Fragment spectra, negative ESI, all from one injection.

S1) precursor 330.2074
• 219.139   100 "C14H19O2- (C6H9NO lost)"
• 330.207   57 "C20H28NO3- precursor"
• 80.051   15 "C5H6N-"
• 205.123   15 "C13H17O2- (C7H11NO lost)"
• 285.186   11 "C19H25O2- (CH3NO lost)"
• 300.196   10
• 220.144   9
• 256.207   2
• 231.139   2
Interpretation: Best ion formula, uncertain: C20H28NO3-. Confidence 0.61. Collision energy 27.5.

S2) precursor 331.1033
• 153.019   100 "C7H5O4- (C7H14O5 lost)"
• 168.043   52 "C8H8O4-•"
• 169.051   13 "C8H9O4- (C6H10O5 lost)"
• 167.035   9 "C8H7O4- (C6H12O5 lost)"
• 137.996   8
• 125.025   7 "C6H5O3-"
• 110.001   6
• 331.103   5 "C14H19O9- precursor"
• 154.027   5
• 139.004   3
• 113.024   2
• 71.014   2
• 152.012   2
Interpretation: Ion formula C14H19O9-; adduct and structure open. Confidence 1.00. Collision energy 27.5.

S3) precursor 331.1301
• 255.114   100 "C15H15N2O2- (C2H4O3 lost)"
• 59.014   12 "C2H3O2-"
• 108.022   9
• 240.090   9
• 212.108   9 "C14H14NO- (C3H5NO4 lost)"
• 289.202   8
• 256.117   7
• 160.842   5
• 134.061   5 "C8H8NO- (C9H11NO4 lost)"
• 239.082   5 "C14H11N2O2- (C3H8O3 lost)"
• 161.046   4 "C6H9O5- (C11H10N2 lost)"
• 70.898   4
• 71.014   3
• 162.059   3
Interpretation: Best ion formula, uncertain: C17H19N2O5-. Confidence 0.66. Collision energy 27.5.

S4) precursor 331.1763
• 59.014   100 "C2H3O2-"
• 71.014   98 "C3H3O2-"
• 101.024   75 "C4H5O3-"
• 89.024   54 "C3H5O3-"
• 113.025   40 "C5H5O3-"
• 85.030   37 "C4H5O2-"
• 73.029   23 "C3H5O2-"
• 119.035   22 "C4H7O4-"
• 161.045   18 "C6H9O5- (C10H18O2 lost)"
• 87.045   17 "C4H7O2-"
• 125.025   14 "C6H5O3-"
• 83.014   13 "C4H3O2-"
• 169.123   8 "C10H17O2- (C6H10O5 lost)"
• 99.009   7 "C4H3O3-"
Interpretation: Likely formula C16H28O7 ([M-H]-, ion C16H27O7-). Confidence 0.97. Collision energy 27.5.

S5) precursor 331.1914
• 331.191   100 "C20H27O4- precursor"
• 287.201   42 "C19H27O2- (CO2 lost)"
• 110.037   32 "C6H6O2-•"
• 259.207   14 "C18H27O- (C2O3 lost)"
• 111.045   13 "C6H7O2-"
• 243.175   11 "C17H23O- (C3H4O3 lost)"
• 303.196   10 "C19H27O3- (CO lost)"
• 83.050   8 "C5H7O-"
• 288.205   4
• 269.192   4 "C19H25O- (CH2O3 lost)"
• 84.022   3
• 97.030   2 "C5H5O2-"
• 257.191   2 "C18H25O- (C2H2O3 lost)"
• 69.034   2 "C4H5O-"
Interpretation: Likely formula C20H28O4 ([M-H]-, ion C20H27O4-). Class: Prenol lipids. Confidence 0.99. Collision energy 27.5.
Structure candidates for C20H28O4 [M-H]-, most likely first: C=C1CCC2C(C)(CO)C(O)CCC2(C)C1C=CC1=CCOC1=O 15% | none of these 85%

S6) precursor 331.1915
• 331.191   100 "C20H27O4- precursor"
• 287.202   28 "C19H27O2- (CO2 lost)"
• 259.207   18 "C18H27O- (C2O3 lost)"
• 83.050   11 "C5H7O-"
• 111.045   11 "C6H7O2-"
• 93.035   9 "C6H5O-"
• 269.191   7 "C19H25O- (CH2O3 lost)"
• 95.050   3 "C6H7O-"
• 113.061   3 "C6H9O2-"
• 205.123   3 "C13H17O2- (C7H10O2 lost)"
• 85.030   3 "C4H5O2-"
• 288.205   2
• 108.022   2
• 167.107   2 "C10H15O2- (C10H12O2 lost)"
Interpretation: Likely formula C20H28O4 ([M-H]-, ion C20H27O4-). Confidence 0.96. Collision energy 27.5.
Structure candidates for C20H28O4 [M-H]-, most likely first: C=C1CCC2C(C)(CO)C(O)CCC2(C)C1C=CC1=CCOC1=O 18% | none of these 82%

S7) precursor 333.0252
• 245.045   100 "C13H9O5- (C2O4 lost)"
• 289.035   89 "C14H9O7- (CO2 lost)"
• 137.024   88 "C7H5O3- (C8H4O6 lost)"
• 125.024   78
• 247.025   67 "C12H7O6- (C3H2O3 lost)"
• 151.004   55
• 217.050   37 "C12H9O4- (C3O5 lost)"
• 221.045   28
• 152.012   26 "C7H4O4-•"
• 109.029   25
• 178.999   24
• 93.035   24
• 161.024   21 "C9H5O3- (C6H4O6 lost)"
• 83.014   20 "C4H3O2-"
Interpretation: Likely formula C15H10O9 ([M-H]-, ion C15H9O9-). Confidence 0.98. Collision energy 27.5.

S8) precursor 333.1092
• 289.119   100 "C15H17N2O4- (CO2 lost)"
• 138.056   23 "C7H8NO2- (C9H9NO4 lost)"
• 122.061   16 "C7H8NO-"
• 106.066   11 "C7H8N-"
• 333.109   9 "C16H17N2O6- precursor"
• 132.046   8 "C8H6NO-"
• 290.122   8
• 120.046   6 "C7H6NO-"
• 94.066   4 "C6H8N-"
• 241.098   3
• 104.051   3
• 243.114   2
• 105.035   2
• 123.033   2
Interpretation: Likely formula C16H18N2O6 ([M-H]-, ion C16H17N2O6-). Confidence 0.98. Collision energy 27.5.

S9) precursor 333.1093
• 289.119   100 "C15H17N2O4- (CO2 lost)"
• 138.056   21 "C7H8NO2- (C9H9NO4 lost)"
• 122.061   17 "C7H8NO-"
• 106.066   13 "C7H8N-"
• 333.110   9 "C16H17N2O6- precursor"
• 132.045   8 "C8H6NO-"
• 290.123   8
• 120.045   6 "C7H6NO-"
• 94.066   4
• 69.061   3
• 241.099   3
• 105.035   3
• 150.056   3
• 243.114   3
Interpretation: Likely formula C16H18N2O6 ([M-H]-, ion C16H17N2O6-). Confidence 0.98. Collision energy 27.5.

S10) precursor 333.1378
• 102.986   100 "C3H3O2S-"
• 58.996   13 "C2H3S-"
• 120.997   8 "C3H5O3S-"
• 163.007   6 "C5H7O4S- (C10H18O2 lost)"
• 139.113   3
• 59.014   3
Interpretation: Best formula C15H26O6S as [M-H]-; not identified further. Collision energy 27.5.

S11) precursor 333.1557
• 155.108   100 "C9H15O2- (C6H10O6 lost)"
• 291.145   84 "C13H23O7- (C2H2O lost)"
• 59.014   45 "C2H3O2-"
• 333.155   41 "C15H25O8- precursor"
• 217.108   38 "C10H17O5- (C5H8O3 lost)"
• 171.103   28 "C9H15O3- (C6H10O5 lost)"
• 273.135   23 "C13H21O6- (C2H4O2 lost)"
• 199.098   21 "C10H15O4- (C5H10O4 lost)"
• 137.097   14 "C9H13O- (C6H12O7 lost)"
• 292.147   6
• 181.087   4
• 156.110   3
• 168.914   2
• 153.093   2
Interpretation: Ion formula C15H25O8-; adduct and structure open. Confidence 1.00. Collision energy 27.5.

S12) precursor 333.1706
• 333.170   100 "C19H25O5- precursor"
• 289.181   58 "C18H25O3- (CO2 lost)"
• 245.191   20 "C17H25O- (C2O4 lost)"
• 217.160   14 "C15H21O- (C4H4O4 lost)"
• 271.170   10
• 259.207   9
• 159.082   7 "C11H11O- (C8H14O4 lost)"
• 61.988   5
• 121.005   5
• 191.145   5 "C13H19O- (C6H6O4 lost)"
• 75.949   5
• 107.050   5 "C7H7O-"
• 324.679   5
• 59.014   4 "C2H3O2-"
Interpretation: Likely formula C19H26O5 ([M-H]-, ion C19H25O5-). Confidence 0.91. Collision energy 27.5.

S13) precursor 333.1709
• 333.170   100 "C19H25O5- precursor"
• 289.181   79 "C18H25O3- (CO2 lost)"
• 245.191   13 "C17H25O- (C2O4 lost)"
• 95.050   9 "C6H7O-"
• 315.197   9
• 289.213   8
• 191.144   8 "C13H19O- (C6H6O4 lost)"
• 61.988   7
• 159.081   7 "C11H11O- (C8H14O4 lost)"
• 189.129   6 "C13H17O- (C6H8O4 lost)"
• 107.050   5 "C7H7O-"
• 126.967   5
• 165.894   4
• 54.063   4
Interpretation: Likely formula C19H26O5 ([M-H]-, ion C19H25O5-). Confidence 0.93. Collision energy 27.5.

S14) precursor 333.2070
• 333.207   100 "C20H29O4- precursor"
• 85.029   65 "C4H5O2-"
• 289.217   22 "C19H29O2- (CO2 lost)"
• 97.029   3 "C5H5O2-"
• 290.221   2
• 59.014   2
• 271.206   2
Interpretation: Ion formula C20H29O4-; adduct and structure open. Confidence 1.00. Collision energy 27.5.

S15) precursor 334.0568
• 125.024   100 "C6H5O3-"
• 165.019   60 "C8H5O4- (C7H7NO4 lost)"
• 137.024   44 "C7H5O3- (C8H7NO5 lost)"
• 161.024   38 "C9H5O3- (C6H7NO5 lost)"
• 122.025   25 "C6H4NO2-"
• 334.057   24 "C15H12NO8- precursor"
• 94.030   19 "C5H4NO-"
• 122.037   17 "C7H6O2-•"
• 288.064   16
• 164.012   16
• 57.034   15 "C3H5O-"
• 166.013   14
• 66.035   12 "C4H4N-"
• 287.056   12
Interpretation: Likely formula C15H13NO8 ([M-H]-, ion C15H12NO8-). Confidence 0.78. Collision energy 27.5.

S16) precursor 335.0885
• 129.019   100 "C5H5O4-"
• 187.051   33 "C10H7N2O2- (C5H8O5 lost)"
• 71.014   30 "C3H3O2-"
• 144.045   30 "C9H6NO- (C6H9NO6 lost)"
• 241.062   28 "C13H9N2O3- (C2H6O4 lost)"
• 96.993   20 "C4HO3-"
• 156.030   18 "C6H6NO4- (C9H9NO3 lost)"
• 112.041   14 "C5H6NO2-"
• 100.041   11 "C4H6NO2-"
• 188.056   10
• 169.041   10
• 146.025   10
• 317.077   9
• 230.082   8
Interpretation: Likely formula C15H16N2O7 ([M-H]-, ion C15H15N2O7-). Confidence 1.00. Collision energy 27.5.
Structure candidates for C15H16N2O7 [M-H]-, most likely first: COC(=O)CC(NC(=O)CC1(O)C(=O)Nc2ccccc21)C(=O)O (in silico) 11% | none of these 89%

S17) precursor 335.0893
• 129.019   100 "C5H5O4-"
• 187.051   33 "C10H7N2O2- (C5H8O5 lost)"
• 241.062   31 "C13H9N2O3- (C2H6O4 lost)"
• 71.014   31 "C3H3O2-"
• 144.045   30 "C9H6NO- (C6H9NO6 lost)"
• 156.030   22 "C6H6NO4- (C9H9NO3 lost)"
• 96.993   19 "C4HO3-"
• 112.040   14 "C5H6NO2-"
• 188.056   12
• 100.040   12 "C4H6NO2-"
• 317.076   12
• 68.014   11 "C3H2NO-"
• 85.030   10 "C4H5O2-"
• 146.025   10
Interpretation: Likely formula C15H16N2O7 ([M-H]-, ion C15H15N2O7-). Class: Carboxylic acids and derivatives. Confidence 1.00. Collision energy 27.5.
Structure candidates for C15H16N2O7 [M-H]-, most likely first: COC(=O)CC(NC(=O)CC1(O)C(=O)Nc2ccccc21)C(=O)O (in silico) 11% | none of these 89%

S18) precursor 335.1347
• 173.082   100 "C8H13O4- (C6H10O5 lost)"
• 111.082   53 "C7H11O-"
• 83.050   6 "C5H7O-"
• 174.085   5
• 197.082   4 "C10H13O4- (C4H10O5 lost)"
• 135.045   4
• 59.014   3
• 179.035   2
• 57.035   2
• 113.025   2
• 129.092   2
• 112.085   2
Interpretation: Ion formula C14H23O9-; adduct and structure open. Confidence 0.99. Collision energy 27.5.

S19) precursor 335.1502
• 293.140   100 "C16H21O5- (C2H2O lost)"
• 59.014   48 "C2H3O2-"
• 335.149   46 "C18H23O6- precursor"
• 294.142   9
• 175.149   4 "C13H19- (C5H4O6 lost)"
• 89.024   3
• 71.014   3
• 101.024   3
• 61.988   2
• 83.050   2
• 128.035   2
Interpretation: Best ion formula, uncertain: C18H23O6-. Confidence 0.90. Collision energy 27.5.

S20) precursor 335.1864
• 273.186   100 "C18H25O2- (CH2O3 lost)"
• 335.186   52 "C19H27O5- precursor"
• 99.045   13 "C5H7O2-"
• 98.037   12
• 274.190   8
• 59.985   7
• 317.213   4
• 85.030   4
• 317.175   4
• 69.035   3
• 289.217   3
• 261.222   3
• 257.191   3
• 59.014   2
Interpretation: Likely formula C19H28O5 ([M-H]-, ion C19H27O5-). Confidence 0.98. Collision energy 27.5.
Structure candidates for C19H28O5 [M-H]-, most likely first: C=C1CCC2C(C)(O)C(O)CCC2(C)C1CC=C1C(=O)OCC1O 19% | CC1CCC2(C)C(C)C(=O)CC2C1(C)CC(O)C1=CC(=O)OC1O 6% | none of these 75%

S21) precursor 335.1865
• 335.185   100 "C19H27O5- precursor"
• 291.197   55 "C18H27O3- (CO2 lost)"
• 273.186   23 "C18H25O2- (CH2O3 lost)"
• 261.186   6 "C17H25O2- (C2H2O3 lost)"
• 71.050   5 "C4H7O-"
• 292.201   5
• 317.176   5 "C19H25O4- (H2O lost)"
• 85.030   4 "C4H5O2-"
• 249.150   3 "C15H21O3- (C4H6O2 lost)"
• 247.207   3 "C17H27O- (C2O4 lost)"
• 273.217   3
• 59.014   2 "C2H3O2-"
• 69.035   2 "C4H5O-"
• 192.959   2
Interpretation: Likely formula C19H28O5 ([M-H]-, ion C19H27O5-). Confidence 0.94. Collision energy 27.5.

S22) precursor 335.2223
• 335.223   100 "C20H31O4- precursor"
• 59.014   1 "C2H3O2-"
• 192.959   1
• 83.051   1 "C5H7O-"
Interpretation: Ion formula C20H31O4-; adduct and structure open. Confidence 0.92. Collision energy 27.5.

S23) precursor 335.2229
• 273.223   100 "C19H29O- (CH2O3 lost)"
• 335.223   97 "C20H31O4- precursor"
• 59.014   17 "C2H3O2-"
• 261.222   11 "C18H29O- (C2H2O3 lost)"
• 274.226   10
• 97.066   10 "C6H9O-"
• 291.232   5
• 317.213   4
• 255.212   3
• 299.201   2
• 289.218   2
Interpretation: Ion formula C20H31O4-; adduct and structure open. Confidence 1.00. Collision energy 27.5.

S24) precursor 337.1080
• 307.061   100 "C18H11O5- (C2H6 lost)"
• 279.066   87 "C17H11O4- (C3H6O lost)"
• 337.108   62 "C20H17O5- precursor"
• 322.085   54 "C19H14O5-•"
• 291.067   34 "C18H11O4- (C2H6O lost)"
• 306.090   27 "C19H14O4-•"
• 235.077   13 "C16H11O2- (C4H6O3 lost)"
• 251.071   11 "C16H11O3- (C4H6O2 lost)"
• 292.074   11 "C18H12O4-•"
• 294.089   10
• 280.069   9
• 308.065   8
• 59.014   8 "C2H3O2-"
• 321.076   8 "C19H13O5- (CH4 lost)"
Interpretation: Likely formula C20H18O5 ([M-H]-, ion C20H17O5-). Confidence 0.99. Collision energy 27.5.

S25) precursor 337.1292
• 111.045   100 "C6H7O2-"
• 85.029   89 "C4H5O2-"
• 191.071   67 "C11H11O3- (C6H10O4 lost)"
• 83.050   36 "C5H7O-"
• 257.118   28 "C16H17O3- (CH4O4 lost)"
• 87.009   20 "C3H3O3-"
• 67.019   14 "C4H3O-"
• 189.092   11 "C12H13O2- (C5H8O5 lost)"
• 112.988   10 "C4HO4-"
• 275.129   9 "C16H19O4- (CH2O3 lost)"
• 217.014   6
• 163.076   6 "C10H11O2- (C7H10O5 lost)"
• 109.066   5 "C7H9O-"
• 224.020   4
Interpretation: Likely formula C17H22O7 ([M-H]-, ion C17H21O7-). Confidence 0.91. Collision energy 27.5.

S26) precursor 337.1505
• 337.151   100 "C14H25O9- precursor"
• 59.014   96 "C2H3O2-"
• 89.024   48 "C3H5O3-"
• 71.014   40 "C3H3O2-"
• 101.025   26 "C4H5O3-"
• 119.035   21 "C4H7O4-"
• 113.024   16 "C5H5O3-"
• 85.030   8 "C4H5O2-"
• 95.014   4 "C5H3O2-"
• 83.014   4
• 143.035   3
• 149.061   3
• 133.030   2
• 131.035   2
Interpretation: Likely formula C14H26O9 ([M-H]-, ion C14H25O9-). Confidence 0.97. Collision energy 27.5.

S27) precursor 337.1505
• 59.014   100 "C2H3O2-"
• 337.150   79 "C14H25O9- precursor"
• 71.014   34 "C3H3O2-"
• 89.024   30 "C3H5O3-"
• 101.025   22 "C4H5O3-"
• 119.035   17 "C4H7O4-"
• 113.024   13 "C5H5O3-"
• 85.030   7 "C4H5O2-"
• 71.079   5
• 61.988   4
• 145.880   4
• 192.959   4
• 217.786   4
• 91.898   4
Interpretation: Likely formula C14H26O9 ([M-H]-, ion C14H25O9-). Confidence 0.96. Collision energy 27.5.

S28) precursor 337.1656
• 319.155   100 "C18H23O5- (H2O lost)"
• 109.066   53 "C7H9O-"
• 201.113   42 "C10H17O4- (C8H8O2 lost)"
• 337.166   36 "C18H25O6- precursor"
• 125.097   22 "C8H13O-"
• 167.071   22 "C9H11O3- (C9H14O3 lost)"
• 301.145   21 "C18H21O4- (2 H2O lost)"
• 107.050   19 "C7H7O-"
• 187.097   18 "C9H15O4- (C9H10O2 lost)"
• 153.056   16 "C8H9O3- (C10H16O3 lost)"
• 137.061   12 "C8H9O2-"
• 320.157   9
• 80.027   8
• 165.055   8 "C9H9O3- (C9H16O3 lost)"
Interpretation: Likely formula C18H26O6 ([M-H]-, ion C18H25O6-). Confidence 0.99. Collision energy 27.5.

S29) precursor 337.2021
• 125.097   100 "C8H13O-"
• 135.082   79 "C9H11O-"
• 71.050   68 "C4H7O-"
• 137.061   58 "C8H9O2-"
• 305.176   48 "C18H25O4- (CH4O lost)"
• 97.066   44 "C6H9O-"
• 337.203   39 "C19H29O5- precursor"
• 81.035   33 "C5H5O-"
• 185.118   32 "C10H17O3- (C9H12O2 lost)"
• 151.076   32 "C9H11O2- (C10H18O3 lost)"
• 265.145   32 "C15H21O4- (C4H8O lost)"
• 249.149   27 "C15H21O3- (C4H8O2 lost)"
• 67.019   23 "C4H3O-"
• 136.053   16 "C8H8O2-•"
Interpretation: Ion formula C19H29O5-; adduct and structure open. Confidence 0.99. Collision energy 27.5.

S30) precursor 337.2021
• 263.202   100 "C17H27O2- (C2H2O3 lost)"
• 307.191   68 "C18H27O4- (CH2O lost)"
• 337.201   32 "C19H29O5- precursor"
• 233.191   14 "C16H25O- (C3H4O4 lost)"
• 308.194   8
• 264.205   7
• 85.029   6 "C4H5O2-"
• 319.191   5 "C19H27O4- (H2O lost)"
• 261.187   5 "C17H25O2- (C2H4O3 lost)"
• 58.006   4
• 293.212   4
• 245.191   4
• 275.200   3
• 61.988   3
Interpretation: Likely formula C19H30O5 ([M-H]-, ion C19H29O5-). Confidence 0.99. Collision energy 27.5.

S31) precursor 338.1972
• 194.119   100 "C11H16NO2- (C7H12O3 lost)"
• 107.050   31 "C7H7O-"
• 125.061   24 "C7H9O2-"
• 97.066   15 "C6H9O-"
• 196.134   11 "C11H18NO2- (C7H10O3 lost)"
• 192.103   10 "C11H14NO2- (C7H14O3 lost)"
• 72.993   9 "C2HO3-"
• 338.197   8 "C18H28NO5- precursor"
• 224.129   8 "C12H18NO3- (C6H10O2 lost)"
• 302.177   7 "C18H24NO3- (2 H2O lost)"
• 151.064   6
• 195.122   6
• 320.187   5 "C18H26NO4- (H2O lost)"
• 171.102   5 "C9H15O3- (C9H13NO2 lost)"
Interpretation: Likely formula C18H29NO5 ([M-H]-, ion C18H28NO5-). Confidence 0.99. Collision energy 27.5.
Structure candidates for C18H29NO5 [M-H]-, most likely first: CCCCCC1C(=O)NC2(C(O)C3C=CCCC3O)C(O)OC12C (in silico) 6% | CCC=CCC1(O)C(=O)CCC1CC(=O)NC(C(=O)O)C(C)CC 4% | CCCCCC1C(=O)NC(C(=O)O)(C(O)C2C=CCCC2)C1(C)O 4% | none of these 86%

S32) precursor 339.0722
• 177.019   100 "C9H5O4- (C6H10O5 lost)"
• 339.072   10 "C15H15O9- precursor"
• 133.030   8 "C8H5O2-"
• 178.023   5
• 105.035   4 "C7H5O-"
Interpretation: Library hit: Esculin; C15H16O9; [M-H]-; O=c1ccc2cc(OC3OC(CO)C(O)C(O)C3O)c(O)cc2o1. Could also be Cichoriin (O=c1ccc2cc(O)c(OC3OC(CO)C(O)C(O)C3O)cc2o1). Collision energy 27.5.

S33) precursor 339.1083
• 177.056   100 "C10H9O3- (C6H10O5 lost)"
• 339.108   9 "C16H19O8- precursor"
• 178.059   5
• 135.045   5 "C8H7O2-"
• 134.037   3
Interpretation: Likely formula C16H20O8 ([M-H]-, ion C16H19O8-). Confidence 0.84. Collision energy 27.5.

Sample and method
Species named by the depositors: Sagittaria trifolia
Acquired on: Q Exactive
Study: Reference metabolome of Sagittaria trifolia, several tissues, redundant spectra removed
